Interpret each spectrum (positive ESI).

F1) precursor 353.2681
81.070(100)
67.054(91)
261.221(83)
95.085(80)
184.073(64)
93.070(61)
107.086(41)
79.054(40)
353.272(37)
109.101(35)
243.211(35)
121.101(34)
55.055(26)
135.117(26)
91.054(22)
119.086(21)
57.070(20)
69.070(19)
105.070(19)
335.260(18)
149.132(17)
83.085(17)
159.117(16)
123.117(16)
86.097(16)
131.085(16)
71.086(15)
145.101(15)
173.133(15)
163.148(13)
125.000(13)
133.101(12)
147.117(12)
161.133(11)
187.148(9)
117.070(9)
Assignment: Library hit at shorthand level: MG 18:3 | C21H36O4 | [M+H]+. Observed at 3.1 min.
Assigned peaks: 353.272 precursor; 261.221 C18H29O+ (loss of C3H8O3); 243.211 C18H27+; 187.148 C14H19+; 173.133 C13H17+; 163.148 C12H19+; 161.133 C12H17+; 159.117 C12H15+; 149.132 C11H17+; 147.117 C11H15+; 145.101 C11H13+; 135.117 C10H15+; 133.101 C10H13+; 131.085 C10H11+; 123.117 C9H15+; 121.101 C9H13+; 119.086 C9H11+; 117.070 C9H9+; 109.101 C8H13+; 107.086 C8H11+; 105.070 C8H9+; 95.085 C7H11+; 93.070 C7H9+; 91.054 C7H7+; 83.085 C6H11+; 81.070 C6H9+; 79.054 C6H7+; 69.070 C5H9+; 67.054 C5H7+; 57.070 C4H9+; 55.055 C4H7+

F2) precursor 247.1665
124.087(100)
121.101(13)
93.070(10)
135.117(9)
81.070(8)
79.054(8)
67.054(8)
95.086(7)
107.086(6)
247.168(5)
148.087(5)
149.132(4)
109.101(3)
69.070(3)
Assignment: The ion is C12H19N6+. Observed at 3.3 min.
Assigned peaks: 247.168 precursor; 148.087 C8H10N3+ (loss of C4H9N3); 124.087 C6H10N3+; 107.086 C8H11+; 95.086 C7H11+; 93.070 C7H9+; 81.070 C6H9+; 79.054 C6H7+; 67.054 C5H7+

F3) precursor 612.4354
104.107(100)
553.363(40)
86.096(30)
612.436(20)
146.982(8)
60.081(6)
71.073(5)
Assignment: The ion is C32H64NNaO6P+. This ion alone may not settle the call. Observed at 3.3 min.
Assigned peaks: 612.436 precursor; 553.363 C29H55NaO6P+ (loss of C3H9N); 146.982 C2H5NaO4P+; 104.107 C5H14NO+; 86.096 C5H12N+; 60.081 C3H10N+

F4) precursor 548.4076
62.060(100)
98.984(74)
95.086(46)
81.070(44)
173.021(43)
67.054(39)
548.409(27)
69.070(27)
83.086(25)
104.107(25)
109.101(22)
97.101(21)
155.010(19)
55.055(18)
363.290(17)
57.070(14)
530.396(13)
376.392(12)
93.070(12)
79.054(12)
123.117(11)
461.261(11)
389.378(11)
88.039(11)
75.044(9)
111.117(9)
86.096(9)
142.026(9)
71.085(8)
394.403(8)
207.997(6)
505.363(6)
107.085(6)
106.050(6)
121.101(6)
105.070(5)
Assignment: Tentative composition C29H59NO6P+. Observed at 3.3 min.
Assigned peaks: 548.409 precursor; 530.396 C29H57NO5P+ (loss of H2O); 389.378 C27H49O+; 173.021 C3H10O6P+; 155.010 C3H8O5P+; 142.026 C2H9NO4P+; 123.117 C9H15+; 121.101 C9H13+; 111.117 C8H15+; 109.101 C8H13+; 107.085 C8H11+; 106.050 C3H8NO3+; 105.070 C8H9+; 104.107 C5H14NO+; 98.984 H4O4P+; 97.101 C7H13+; 95.086 C7H11+; 93.070 C7H9+; 88.039 C3H6NO2+; 86.096 C5H12N+; 83.086 C6H11+; 81.070 C6H9+; 79.054 C6H7+; 75.044 C3H7O2+; 71.085 C5H11+; 69.070 C5H9+; 67.054 C5H7+; 62.060 C2H8NO+; 57.070 C4H9+; 55.055 C4H7+

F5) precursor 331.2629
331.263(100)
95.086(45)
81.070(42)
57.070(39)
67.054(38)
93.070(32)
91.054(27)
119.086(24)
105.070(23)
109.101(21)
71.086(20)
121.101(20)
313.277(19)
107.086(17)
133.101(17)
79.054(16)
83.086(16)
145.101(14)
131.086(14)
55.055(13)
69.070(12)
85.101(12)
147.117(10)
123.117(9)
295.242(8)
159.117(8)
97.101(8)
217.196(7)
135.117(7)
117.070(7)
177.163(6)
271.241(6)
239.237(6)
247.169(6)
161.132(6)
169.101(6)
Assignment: The ion is C22H35O2+. Observed at 3.4 min.
Assigned peaks: 331.263 precursor; 295.242 C22H31+ (loss of 2 H2O); 271.241 C20H31+ (loss of C2H4O2); 247.169 C16H23O2+ (loss of C6H12); 239.237 C16H31O+ (loss of C6H4O); 217.196 C16H25+; 177.163 C13H21+; 169.101 C13H13+; 161.132 C12H17+; 159.117 C12H15+; 147.117 C11H15+; 145.101 C11H13+; 135.117 C10H15+; 133.101 C10H13+; 131.086 C10H11+; 123.117 C9H15+; 121.101 C9H13+; 119.086 C9H11+; 117.070 C9H9+; 109.101 C8H13+; 107.086 C8H11+; 105.070 C8H9+; 97.101 C7H13+; 95.086 C7H11+; 93.070 C7H9+; 91.054 C7H7+; 85.101 C6H13+; 83.086 C6H11+; 81.070 C6H9+; 79.054 C6H7+; 71.086 C5H11+; 69.070 C5H9+; 67.054 C5H7+; 57.070 C4H9+; 55.055 C4H7+

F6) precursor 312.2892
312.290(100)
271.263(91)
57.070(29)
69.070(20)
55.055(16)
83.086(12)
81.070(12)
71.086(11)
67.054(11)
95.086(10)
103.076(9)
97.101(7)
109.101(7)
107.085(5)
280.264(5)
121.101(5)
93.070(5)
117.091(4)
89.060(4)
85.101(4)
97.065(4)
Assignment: Tentative composition C19H38NO2+. Observed at 3.7 min.
Assigned peaks: 312.290 precursor; 280.264 C18H34NO+ (loss of CH4O); 271.263 C17H35O2+ (loss of C2H3N); 121.101 C9H13+; 117.091 C6H13O2+; 109.101 C8H13+; 107.085 C8H11+; 103.076 C5H11O2+; 97.101 C7H13+; 97.065 C6H9O+; 95.086 C7H11+; 93.070 C7H9+; 85.101 C6H13+; 83.086 C6H11+; 81.070 C6H9+; 71.086 C5H11+; 69.070 C5H9+; 67.054 C5H7+; 57.070 C4H9+; 55.055 C4H7+

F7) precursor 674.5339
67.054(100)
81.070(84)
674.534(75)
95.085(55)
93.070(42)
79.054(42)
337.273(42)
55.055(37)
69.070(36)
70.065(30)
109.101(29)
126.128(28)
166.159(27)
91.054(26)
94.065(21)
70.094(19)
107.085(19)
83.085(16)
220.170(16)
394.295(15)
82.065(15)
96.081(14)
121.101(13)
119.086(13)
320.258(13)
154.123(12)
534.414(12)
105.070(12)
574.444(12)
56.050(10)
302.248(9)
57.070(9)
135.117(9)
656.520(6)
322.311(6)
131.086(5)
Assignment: Precursor ion composition C41H72NO6+; no structure assigned. Observed at 4.5 min.
Assigned peaks: 674.534 precursor; 534.414 C32H56NO5+; 394.295 C23H40NO4+; 337.273 C21H37O3+; 322.311 C21H40NO+; 320.258 C20H34NO2+; 302.248 C20H32NO+; 220.170 C14H22NO+; 166.159 C11H20N+; 154.123 C9H16NO+; 135.117 C10H15+; 131.086 C10H11+; 126.128 C8H16N+; 121.101 C9H13+; 119.086 C9H11+; 109.101 C8H13+; 107.085 C8H11+; 105.070 C8H9+; 96.081 C6H10N+; 95.085 C7H11+; 94.065 C6H8N+; 93.070 C7H9+; 91.054 C7H7+; 83.085 C6H11+; 82.065 C5H8N+; 81.070 C6H9+; 79.054 C6H7+; 70.065 C4H8N+; 69.070 C5H9+; 67.054 C5H7+; 57.070 C4H9+; 56.050 C3H6N+; 55.055 C4H7+

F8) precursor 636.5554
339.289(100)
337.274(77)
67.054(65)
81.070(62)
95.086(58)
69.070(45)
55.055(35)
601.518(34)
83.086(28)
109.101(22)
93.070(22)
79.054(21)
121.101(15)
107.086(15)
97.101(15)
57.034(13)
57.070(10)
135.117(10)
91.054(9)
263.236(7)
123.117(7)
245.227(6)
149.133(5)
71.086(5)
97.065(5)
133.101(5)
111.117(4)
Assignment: Level 3: DG 18:1_18:2 | C39H70O5 | [M+NH4]+. Observed at 4.8 min.
Assigned peaks: 601.518 C39H69O4+ (loss of H2O + NH3); 339.289 C21H39O3+; 337.274 C21H37O3+; 245.227 C18H29+; 149.133 C11H17+; 135.117 C10H15+; 133.101 C10H13+; 123.117 C9H15+; 121.101 C9H13+; 111.117 C8H15+; 109.101 C8H13+; 107.086 C8H11+; 97.101 C7H13+; 97.065 C6H9O+; 95.086 C7H11+; 93.070 C7H9+; 91.054 C7H7+; 83.086 C6H11+; 81.070 C6H9+; 79.054 C6H7+; 71.086 C5H11+; 69.070 C5H9+; 67.054 C5H7+; 57.070 C4H9+; 57.034 C3H5O+; 55.055 C4H7+

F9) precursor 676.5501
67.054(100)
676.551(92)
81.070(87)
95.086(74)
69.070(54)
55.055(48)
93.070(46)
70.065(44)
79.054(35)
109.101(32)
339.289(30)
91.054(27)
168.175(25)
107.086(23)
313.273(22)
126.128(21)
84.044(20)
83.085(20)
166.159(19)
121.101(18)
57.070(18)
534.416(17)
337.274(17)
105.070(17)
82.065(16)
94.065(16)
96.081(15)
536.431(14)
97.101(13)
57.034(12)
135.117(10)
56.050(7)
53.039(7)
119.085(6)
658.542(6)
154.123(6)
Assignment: Precursor ion composition C41H74NO6+; no structure assigned. Observed at 4.8 min.
Assigned peaks: 676.551 precursor; 658.542 C41H72NO5+ (loss of H2O); 536.431 C32H58NO5+; 534.416 C32H56NO5+; 339.289 C21H39O3+; 337.274 C21H37O3+; 313.273 C19H37O3+; 168.175 C11H22N+; 166.159 C11H20N+; 154.123 C9H16NO+; 135.117 C10H15+; 126.128 C8H16N+; 121.101 C9H13+; 119.085 C9H11+; 109.101 C8H13+; 107.086 C8H11+; 105.070 C8H9+; 97.101 C7H13+; 96.081 C6H10N+; 95.086 C7H11+; 94.065 C6H8N+; 93.070 C7H9+; 91.054 C7H7+; 84.044 C4H6NO+; 83.085 C6H11+; 82.065 C5H8N+; 81.070 C6H9+; 79.054 C6H7+; 70.065 C4H8N+; 69.070 C5H9+; 67.054 C5H7+; 57.070 C4H9+; 57.034 C3H5O+; 56.050 C3H6N+; 55.055 C4H7+; 53.039 C4H5+

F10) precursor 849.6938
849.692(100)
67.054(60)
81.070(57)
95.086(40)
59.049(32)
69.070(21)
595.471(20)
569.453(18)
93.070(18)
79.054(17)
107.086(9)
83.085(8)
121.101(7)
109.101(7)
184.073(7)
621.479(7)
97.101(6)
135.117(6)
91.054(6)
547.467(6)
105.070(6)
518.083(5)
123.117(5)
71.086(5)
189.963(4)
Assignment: Tentative composition C53H94NaO6+. Observed at 4.9 min.
Assigned peaks: 849.692 precursor; 569.453 C35H62NaO4+; 184.073 C9H12O4+•; 135.117 C10H15+; 123.117 C9H15+; 121.101 C9H13+; 109.101 C8H13+; 107.086 C8H11+; 105.070 C8H9+; 97.101 C7H13+; 95.086 C7H11+; 93.070 C7H9+; 91.054 C7H7+; 83.085 C6H11+; 81.070 C6H9+; 79.054 C6H7+; 71.086 C5H11+; 69.070 C5H9+; 67.054 C5H7+; 59.049 C3H7O+

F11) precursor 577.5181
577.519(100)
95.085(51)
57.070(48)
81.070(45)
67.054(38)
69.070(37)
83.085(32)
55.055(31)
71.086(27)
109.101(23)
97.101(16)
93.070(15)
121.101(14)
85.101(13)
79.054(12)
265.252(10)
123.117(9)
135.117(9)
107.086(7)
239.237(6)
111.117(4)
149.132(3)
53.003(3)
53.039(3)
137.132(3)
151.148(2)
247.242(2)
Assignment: The ion is C37H69O4+. Likely class: Glycerolipids. Observed at 5.0 min.
Assigned peaks: 577.519 precursor; 265.252 C18H33O+; 247.242 C18H31+; 239.237 C16H31O+; 151.148 C11H19+; 149.132 C11H17+; 137.132 C10H17+; 135.117 C10H15+; 123.117 C9H15+; 121.101 C9H13+; 111.117 C8H15+; 109.101 C8H13+; 107.086 C8H11+; 97.101 C7H13+; 95.085 C7H11+; 93.070 C7H9+; 85.101 C6H13+; 83.085 C6H11+; 81.070 C6H9+; 79.054 C6H7+; 71.086 C5H11+; 69.070 C5H9+; 67.054 C5H7+; 57.070 C4H9+; 55.055 C4H7+; 53.039 C4H5+; 53.003 C3HO+

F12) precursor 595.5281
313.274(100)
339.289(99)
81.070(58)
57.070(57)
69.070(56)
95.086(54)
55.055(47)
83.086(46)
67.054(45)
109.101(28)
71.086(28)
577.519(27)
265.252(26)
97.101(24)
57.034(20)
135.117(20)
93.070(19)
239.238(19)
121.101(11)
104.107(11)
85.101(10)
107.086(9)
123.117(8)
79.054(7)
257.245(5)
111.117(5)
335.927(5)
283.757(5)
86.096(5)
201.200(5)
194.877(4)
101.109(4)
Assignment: Ion C37H71O5+, likely [M+H]+ of C37H70O5; structure open. Likely class: Glycerolipids. Observed at 5.0 min.
Assigned peaks: 577.519 C37H69O4+ (loss of H2O); 339.289 C21H39O3+; 313.274 C19H37O3+; 265.252 C18H33O+; 239.238 C16H31O+; 135.117 C10H15+; 123.117 C9H15+; 121.101 C9H13+; 111.117 C8H15+; 109.101 C8H13+; 107.086 C8H11+; 97.101 C7H13+; 95.086 C7H11+; 93.070 C7H9+; 85.101 C6H13+; 83.086 C6H11+; 81.070 C6H9+; 79.054 C6H7+; 71.086 C5H11+; 69.070 C5H9+; 67.054 C5H7+; 57.070 C4H9+; 57.034 C3H5O+; 55.055 C4H7+

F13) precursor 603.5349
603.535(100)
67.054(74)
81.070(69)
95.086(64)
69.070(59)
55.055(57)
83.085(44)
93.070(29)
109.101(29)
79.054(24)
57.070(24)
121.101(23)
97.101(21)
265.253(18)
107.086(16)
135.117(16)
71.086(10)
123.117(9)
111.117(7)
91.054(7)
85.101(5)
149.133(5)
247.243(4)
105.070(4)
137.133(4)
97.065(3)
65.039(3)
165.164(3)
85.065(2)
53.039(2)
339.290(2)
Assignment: The ion is C39H71O4+. Likely class: Glycerolipids. Observed at 5.1 min.
Assigned peaks: 603.535 precursor; 265.253 C18H33O+; 149.133 C11H17+; 137.133 C10H17+; 135.117 C10H15+; 123.117 C9H15+; 121.101 C9H13+; 111.117 C8H15+; 109.101 C8H13+; 107.086 C8H11+; 105.070 C8H9+; 97.101 C7H13+; 97.065 C6H9O+; 95.086 C7H11+; 93.070 C7H9+; 91.054 C7H7+; 85.101 C6H13+; 83.085 C6H11+; 81.070 C6H9+; 79.054 C6H7+; 71.086 C5H11+; 69.070 C5H9+; 67.054 C5H7+; 57.070 C4H9+; 55.055 C4H7+

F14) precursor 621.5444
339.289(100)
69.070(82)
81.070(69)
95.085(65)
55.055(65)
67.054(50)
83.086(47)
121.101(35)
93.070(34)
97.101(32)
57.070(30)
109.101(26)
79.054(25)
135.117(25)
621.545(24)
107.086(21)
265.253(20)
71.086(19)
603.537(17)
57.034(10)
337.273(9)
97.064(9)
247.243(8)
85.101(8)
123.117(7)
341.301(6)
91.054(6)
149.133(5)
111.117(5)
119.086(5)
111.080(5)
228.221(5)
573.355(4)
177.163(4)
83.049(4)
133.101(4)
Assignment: Tentative composition C39H73O5+. Observed at 5.1 min.
Assigned peaks: 621.545 precursor; 603.537 C39H71O4+ (loss of H2O); 339.289 C21H39O3+; 337.273 C21H37O3+; 265.253 C18H33O+; 247.243 C18H31+; 177.163 C13H21+; 149.133 C11H17+; 135.117 C10H15+; 123.117 C9H15+; 121.101 C9H13+; 119.086 C9H11+; 111.117 C8H15+; 111.080 C7H11O+; 109.101 C8H13+; 107.086 C8H11+; 97.101 C7H13+; 97.064 C6H9O+; 95.085 C7H11+; 93.070 C7H9+; 91.054 C7H7+; 85.101 C6H13+; 83.086 C6H11+; 81.070 C6H9+; 79.054 C6H7+; 71.086 C5H11+; 69.070 C5H9+; 67.054 C5H7+; 57.070 C4H9+; 57.034 C3H5O+; 55.055 C4H7+

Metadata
Sample origin: Mus musculus
Mass spectrometer: Q Exactive
Preparation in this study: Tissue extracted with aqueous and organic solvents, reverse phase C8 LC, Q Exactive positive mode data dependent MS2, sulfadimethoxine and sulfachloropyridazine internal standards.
Distance from anus: 10 cm
Treatment: Trypanosoma cruzi infection
Time: 12 days post infection
Material: small intestine tissue
Method: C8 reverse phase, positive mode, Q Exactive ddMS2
Setting: ileum
Health: Chagas disease
Study: Mice GIMap Small-Intestine Positive
Accession: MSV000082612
